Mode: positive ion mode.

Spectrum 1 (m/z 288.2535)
101.059 13 C5H9O2+ (loss of C11H25NO)
109.099 9
129.021 11
163.075 10
221.052 10
222.220 10 C15H28N+ (loss of CH6O3)
232.207 10
235.204 8 C16H27O+ (loss of 2 H2O + NH3)
242.151 8
250.214 12
252.233 100 C16H30NO+ (loss of 2 H2O)
253.178 11
253.230 14
269.109 7
270.241 31 C16H32NO2+ (loss of H2O)
271.247 9
279.049 8
288.253 23 C16H34NO3+ (precursor)
Result: Composition C16H34NO3+; not identified further. Elutes at 258 s.
Possible structures for C16H33NO3 [M+H]+ (probability): 2-(hydroxymethyl)-5-undecylpyrrolidine-3,4-diol, CCCCCCCCCCCC1NC(CO)C(O)C1O 0.14; something else 0.86

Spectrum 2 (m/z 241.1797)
87.079 6 C5H11O+ (loss of C9H14O2)
96.086 6
125.101 9
125.135 8
133.098 12
135.118 13 C10H15+ (loss of C4H10O3)
149.132 15 C11H17+ (loss of C3H8O3)
150.136 7
159.109 18
177.128 45 C12H17O+ (loss of C2H8O2)
178.128 6
195.137 100 C12H19O2+ (loss of C2H6O)
196.141 13
213.148 69 C12H21O3+ (loss of C2H4)
223.166 9
224.138 6
224.168 6
241.176 50
Result: Composition C14H25O3+; not identified further. Elutes at 308 s.

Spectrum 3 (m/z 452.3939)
97.101 3
133.085 11
177.111 8
195.130 5
239.150 23 C10H23O6+
285.276 4
319.195 4
391.341 4
395.334 3
435.368 100 C24H51O6+ (loss of NH3)
436.364 21 C23H50NO6+ (loss of CH4)
452.393 21 C24H54NO6+ (precursor)
Result: Composition C24H54NO6+; not identified further. Class: Organooxygen compounds. Elutes at 444 s.

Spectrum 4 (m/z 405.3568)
89.060 19
91.075 4 C4H11O2+
93.071 6 C7H9+
99.118 4
107.069 12 C4H11O3+
133.086 12
153.150 4
177.114 13
195.123 91 C8H19O5+
196.120 10
197.123 4
211.244 5 C15H31+ (loss of C8H18O5)
339.216 4
347.259 3
358.214 4
363.071 3
387.324 7
405.356 100 C23H49O5+ (precursor)
Result: Likely formula C23H48O5 ([M+H]+, ion C23H49O5+). Elutes at 464 s.
Possible structures for C23H48O5 [M+H]+ (probability): 2-[2-[2-(2-pentadecoxyethoxy)ethoxy]ethoxy]ethanol, CCCCCCCCCCCCCCCOCCOCCOCCOCCO 0.38; CC(C)CCCC(C)CCCC(C)CCOCCOCCOCCOCCO 0.04; something else 0.58

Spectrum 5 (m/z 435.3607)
98.984 100 H4O4P+
125.137 8
139.111 7 C9H15O+
157.127 5
158.123 4
189.110 10
197.125 9
199.173 7
204.181 9
227.216 6
229.002 5
267.170 10 C12H28O4P+ (loss of C12H24)
338.250 7
356.286 4
421.392 6
Result: Composition C24H52O4P+; not identified further. Elutes at 574 s.
Possible structures for C24H51O4P [M+H]+ (probability): Tris(2-ethylhexyl)phosphate, CCCCC(CC)COP(=O)(OCC(CC)CCCC)OCC(CC)CCCC 0.34; didodecyl hydrogen phosphate, CCCCCCCCCCCCOP(=O)(O)OCCCCCCCCCCCC 0.05; trioctyl phosphate, CCCCCCCCOP(=O)(OCCCCCCCC)OCCCCCCCC 0.03; something else 0.58

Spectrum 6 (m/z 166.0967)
106.065 5 C7H8N+ (loss of CH4N2O)
107.058 6
124.086 30 C6H10N3+ (loss of C2H2O)
125.070 5 C6H9N2O+ (loss of C2H3N)
166.098 100 C8H12N3O+ (precursor)
Result: Likely formula C8H11N3O ([M+H]+, ion C8H12N3O+). Elutes at 595 s.
Possible structures for C8H11N3O [M+H]+ (probability): CC(=O)Nc1nc(N)ccc1C (in silico) 0.10; CC(=O)Nc1ccc(C)c(N)n1 (in silico) 0.03; something else 0.87

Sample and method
Organism or sample type: Homo sapiens
Acquired on: maXis
Preparation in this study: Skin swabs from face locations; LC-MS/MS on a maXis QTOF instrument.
Time: day 1, 24 hours after first use
Material: facial skin swab
Treatment: Colgate facial cleanser
Data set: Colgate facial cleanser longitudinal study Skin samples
